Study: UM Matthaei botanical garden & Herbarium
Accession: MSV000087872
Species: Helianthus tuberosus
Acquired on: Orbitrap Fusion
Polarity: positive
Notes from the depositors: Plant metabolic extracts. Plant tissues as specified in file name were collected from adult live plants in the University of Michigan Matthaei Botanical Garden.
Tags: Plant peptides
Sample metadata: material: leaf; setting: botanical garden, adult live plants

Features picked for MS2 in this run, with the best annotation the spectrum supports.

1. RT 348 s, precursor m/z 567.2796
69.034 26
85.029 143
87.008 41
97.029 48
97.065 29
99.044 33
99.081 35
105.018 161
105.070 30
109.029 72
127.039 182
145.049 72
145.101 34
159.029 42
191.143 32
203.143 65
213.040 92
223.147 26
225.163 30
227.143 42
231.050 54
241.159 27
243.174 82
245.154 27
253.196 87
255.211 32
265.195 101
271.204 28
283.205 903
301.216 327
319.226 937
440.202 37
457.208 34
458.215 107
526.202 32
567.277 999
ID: The ion is C29H43O11+. Estimated probability 0.99.
Peak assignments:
m/z 567.277 C29H43O11+ precursor
m/z 458.215 C22H34O10+•
m/z 319.226 C20H31O3+
m/z 301.216 C20H29O2+
m/z 283.205 C20H27O+
m/z 265.195 C20H25+
m/z 253.196 C19H25+
m/z 243.174 C17H23O+
m/z 231.050 C9H11O7+
m/z 227.143 C16H19O+
m/z 213.040 C9H9O6+
m/z 203.143 C14H19O+
m/z 159.029 C6H7O5+
m/z 145.049 C6H9O4+
m/z 127.039 C6H7O3+
m/z 109.029 C6H5O2+
m/z 105.018 C3H5O4+
m/z 97.029 C5H5O2+
m/z 87.008 C3H3O3+
m/z 85.029 C4H5O2+

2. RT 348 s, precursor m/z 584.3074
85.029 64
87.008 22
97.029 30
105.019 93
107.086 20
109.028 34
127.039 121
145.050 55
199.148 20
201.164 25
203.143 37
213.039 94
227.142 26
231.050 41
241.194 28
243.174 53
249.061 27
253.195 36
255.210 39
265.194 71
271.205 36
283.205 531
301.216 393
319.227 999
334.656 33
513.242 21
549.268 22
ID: Ion C29H46NO11+, likely [M+NH4]+ of C29H42O11; structure open. Estimated probability 0.97.
Peak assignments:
m/z 319.227 C20H31O3+
m/z 301.216 C20H29O2+
m/z 283.205 C20H27O+
m/z 265.194 C20H25+
m/z 243.174 C17H23O+
m/z 231.050 C9H11O7+
m/z 213.039 C9H9O6+
m/z 145.050 C6H9O4+
m/z 127.039 C6H7O3+
m/z 105.019 C3H5O4+
m/z 85.029 C4H5O2+

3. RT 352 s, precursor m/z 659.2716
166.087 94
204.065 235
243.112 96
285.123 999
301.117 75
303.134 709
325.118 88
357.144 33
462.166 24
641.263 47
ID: Ion C35H39N4O9+, likely [M+H]+ of C35H38N4O9; structure open. Estimated probability 0.93.
Peak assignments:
m/z 641.263 C35H37N4O8+
m/z 325.118 C18H17N2O4+
m/z 303.134 C16H19N2O4+
m/z 285.123 C16H17N2O3+
m/z 243.112 C14H15N2O2+
m/z 204.065 C11H10NO3+
m/z 166.087 C9H12NO2+
Ranked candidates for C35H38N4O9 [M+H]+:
COC(=O)C1C(=O)c2c([nH]c(Cc3[nH]c(C=O)c(C)c3CCO)c2C)C1c1[nH]c(C=C2NC(=O)C(C3CO3)=C2C)c(C)c1CCC(=O)O (in silico) 0.20
not listed 0.80

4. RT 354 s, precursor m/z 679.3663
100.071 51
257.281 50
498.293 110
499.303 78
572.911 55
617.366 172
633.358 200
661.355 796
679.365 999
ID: Ion C34H56NaO12+, likely [M+Na]+ of C34H56O12; structure open. Class: Steroids and steroid derivatives. Estimated probability 0.93.
Peak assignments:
m/z 679.365 C34H56NaO12+ precursor
m/z 661.355 C34H54NaO11+
m/z 617.366 C33H54NaO9+
m/z 499.303 C28H44NaO6+

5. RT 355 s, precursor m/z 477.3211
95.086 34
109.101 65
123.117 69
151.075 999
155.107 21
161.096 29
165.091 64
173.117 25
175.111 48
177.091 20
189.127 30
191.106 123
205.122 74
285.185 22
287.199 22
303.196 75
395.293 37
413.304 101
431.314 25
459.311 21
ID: The ion is C28H45O6+. Estimated probability 0.96.
Peak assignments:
m/z 413.304 C27H41O3+
m/z 303.196 C19H27O3+
m/z 205.122 C13H17O2+
m/z 191.106 C12H15O2+
m/z 175.111 C12H15O+
m/z 165.091 C10H13O2+
m/z 151.075 C9H11O2+
m/z 123.117 C9H15+
m/z 109.101 C8H13+

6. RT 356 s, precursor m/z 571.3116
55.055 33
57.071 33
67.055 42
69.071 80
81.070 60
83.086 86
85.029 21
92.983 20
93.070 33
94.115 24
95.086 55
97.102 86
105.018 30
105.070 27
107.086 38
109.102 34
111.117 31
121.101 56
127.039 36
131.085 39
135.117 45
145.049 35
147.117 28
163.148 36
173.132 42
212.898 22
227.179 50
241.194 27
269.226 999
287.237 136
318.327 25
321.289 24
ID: Level 3: C29H46O11 | [M+H]+ | C=C1C(OC2OC(CO)C(O)C(O)C2O)CC2C(C)(C)C(O)CCC2(C)C1CCC(C)=CCOC(=O)CC(=O)O or isomer.
Peak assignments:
m/z 287.237 C20H31O+
m/z 269.226 C20H29+
m/z 227.179 C17H23+
m/z 173.132 C13H17+
m/z 147.117 C11H15+
m/z 135.117 C10H15+
m/z 131.085 C10H11+
m/z 121.101 C9H13+
m/z 109.102 C8H13+
m/z 107.086 C8H11+
m/z 105.070 C8H9+
m/z 95.086 C7H11+
m/z 93.070 C7H9+
m/z 83.086 C6H11+
m/z 81.070 C6H9+
m/z 69.071 C5H9+
m/z 67.055 C5H7+
m/z 55.055 C4H7+

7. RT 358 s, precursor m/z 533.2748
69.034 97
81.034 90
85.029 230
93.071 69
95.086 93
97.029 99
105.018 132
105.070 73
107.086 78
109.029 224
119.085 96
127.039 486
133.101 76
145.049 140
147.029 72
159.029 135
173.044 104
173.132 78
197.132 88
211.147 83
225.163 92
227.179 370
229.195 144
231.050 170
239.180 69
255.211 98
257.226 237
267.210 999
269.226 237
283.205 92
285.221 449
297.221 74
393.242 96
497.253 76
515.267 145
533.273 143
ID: The ion is C29H41O9+. Estimated probability 0.97.
Peak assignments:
m/z 533.273 C29H41O9+ precursor
m/z 497.253 C29H37O7+
m/z 393.242 C26H33O3+
m/z 297.221 C21H29O+
m/z 285.221 C20H29O+
m/z 283.205 C20H27O+
m/z 269.226 C20H29+
m/z 267.210 C20H27+
m/z 257.226 C19H29+
m/z 255.211 C19H27+
m/z 239.180 C18H23+
m/z 231.050 C9H11O7+
m/z 229.195 C17H25+
m/z 227.179 C17H23+
m/z 225.163 C17H21+
m/z 197.132 C15H17+
m/z 173.132 C13H17+
m/z 173.044 C7H9O5+
m/z 159.029 C6H7O5+
m/z 147.029 C5H7O5+
m/z 145.049 C6H9O4+
m/z 133.101 C10H13+
m/z 127.039 C6H7O3+
m/z 119.085 C9H11+
m/z 109.029 C6H5O2+
m/z 107.086 C8H11+
m/z 105.070 C8H9+
m/z 105.018 C3H5O4+
m/z 97.029 C5H5O2+
m/z 95.086 C7H11+
m/z 93.071 C7H9+
m/z 85.029 C4H5O2+
m/z 81.034 C5H5O+
m/z 69.034 C4H5O+

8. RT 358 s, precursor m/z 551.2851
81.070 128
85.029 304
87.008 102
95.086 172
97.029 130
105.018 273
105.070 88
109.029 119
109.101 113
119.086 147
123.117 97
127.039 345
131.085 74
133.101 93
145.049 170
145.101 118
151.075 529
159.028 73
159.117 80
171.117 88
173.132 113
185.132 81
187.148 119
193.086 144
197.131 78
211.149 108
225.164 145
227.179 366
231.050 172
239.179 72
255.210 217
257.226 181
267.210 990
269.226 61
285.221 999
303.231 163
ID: The ion is C29H43O10+. Estimated probability 1.00.
Peak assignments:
m/z 303.231 C20H31O2+
m/z 285.221 C20H29O+
m/z 269.226 C20H29+
m/z 267.210 C20H27+
m/z 257.226 C19H29+
m/z 255.210 C19H27+
m/z 239.179 C18H23+
m/z 231.050 C9H11O7+
m/z 227.179 C17H23+
m/z 225.164 C17H21+
m/z 211.149 C16H19+
m/z 193.086 C11H13O3+
m/z 187.148 C14H19+
m/z 185.132 C14H17+
m/z 173.132 C13H17+
m/z 171.117 C13H15+
m/z 159.117 C12H15+
m/z 159.028 C6H7O5+
m/z 151.075 C9H11O2+
m/z 145.101 C11H13+
m/z 145.049 C6H9O4+
m/z 133.101 C10H13+
m/z 131.085 C10H11+
m/z 127.039 C6H7O3+
m/z 123.117 C9H15+
m/z 119.086 C9H11+
m/z 109.101 C8H13+
m/z 109.029 C6H5O2+
m/z 105.070 C8H9+
m/z 105.018 C3H5O4+
m/z 97.029 C5H5O2+
m/z 95.086 C7H11+
m/z 87.008 C3H3O3+
m/z 85.029 C4H5O2+
m/z 81.070 C6H9+

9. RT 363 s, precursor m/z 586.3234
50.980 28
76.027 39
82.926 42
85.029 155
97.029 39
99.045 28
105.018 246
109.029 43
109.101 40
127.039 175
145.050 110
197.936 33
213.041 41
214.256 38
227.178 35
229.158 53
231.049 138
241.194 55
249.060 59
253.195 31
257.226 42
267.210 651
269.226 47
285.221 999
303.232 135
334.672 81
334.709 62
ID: Ion C29H48NO11+, likely [M+NH4]+ of C29H44O11; structure open. Estimated probability 0.97.
Peak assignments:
m/z 303.232 C20H31O2+
m/z 285.221 C20H29O+
m/z 269.226 C20H29+
m/z 267.210 C20H27+
m/z 257.226 C19H29+
m/z 249.060 C9H13O8+
m/z 241.194 C18H25+
m/z 231.049 C9H11O7+
m/z 229.158 C16H21O+
m/z 145.050 C6H9O4+
m/z 127.039 C6H7O3+
m/z 109.029 C6H5O2+
m/z 105.018 C3H5O4+
m/z 85.029 C4H5O2+

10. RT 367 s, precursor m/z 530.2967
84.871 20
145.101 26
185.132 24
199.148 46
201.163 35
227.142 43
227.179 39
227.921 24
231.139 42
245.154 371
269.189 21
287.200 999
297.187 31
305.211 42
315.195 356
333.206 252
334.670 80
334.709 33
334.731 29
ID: Ion C26H44NO10+, likely [M+NH4]+ of C26H40O10; structure open. Estimated probability 0.94.
Peak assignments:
m/z 333.206 C20H29O4+
m/z 305.211 C19H29O3+
m/z 287.200 C19H27O2+
m/z 245.154 C16H21O2+
m/z 227.142 C16H19O+
m/z 199.148 C15H19+

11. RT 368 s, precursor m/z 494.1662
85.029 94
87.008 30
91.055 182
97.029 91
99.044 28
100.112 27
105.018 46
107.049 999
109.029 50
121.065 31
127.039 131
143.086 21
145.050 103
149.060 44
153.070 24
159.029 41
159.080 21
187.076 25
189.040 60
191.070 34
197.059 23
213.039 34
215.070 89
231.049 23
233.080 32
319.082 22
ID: Ion C23H28NO11+, likely [M+NH4]+ of C23H24O11; structure open. Estimated probability 0.97.
Peak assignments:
m/z 215.070 C13H11O3+
m/z 189.040 C7H9O6+
m/z 159.029 C6H7O5+
m/z 149.060 C9H9O2+
m/z 145.050 C6H9O4+
m/z 127.039 C6H7O3+
m/z 109.029 C6H5O2+
m/z 107.049 C7H7O+
m/z 105.018 C3H5O4+
m/z 97.029 C5H5O2+
m/z 91.055 C7H7+
m/z 85.029 C4H5O2+
Ranked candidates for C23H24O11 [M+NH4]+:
O=C(O)CC(=O)OCC1OC(Oc2ccccc2COC(=O)c2ccccc2)C(O)C(O)C1O (in silico) 0.16
not listed 0.84

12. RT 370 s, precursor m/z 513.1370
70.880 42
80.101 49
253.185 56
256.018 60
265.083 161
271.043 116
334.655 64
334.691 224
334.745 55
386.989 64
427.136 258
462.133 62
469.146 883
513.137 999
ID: Ion C24H26NaO11+, likely [M+Na]+ of C24H26O11; structure open. Estimated probability 0.95.
Peak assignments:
m/z 513.137 C24H26NaO11+ precursor
m/z 469.146 C23H26NaO9+
m/z 427.136 C21H24NaO8+
m/z 271.043 C9H12NaO8+
m/z 265.083 C15H14NaO3+
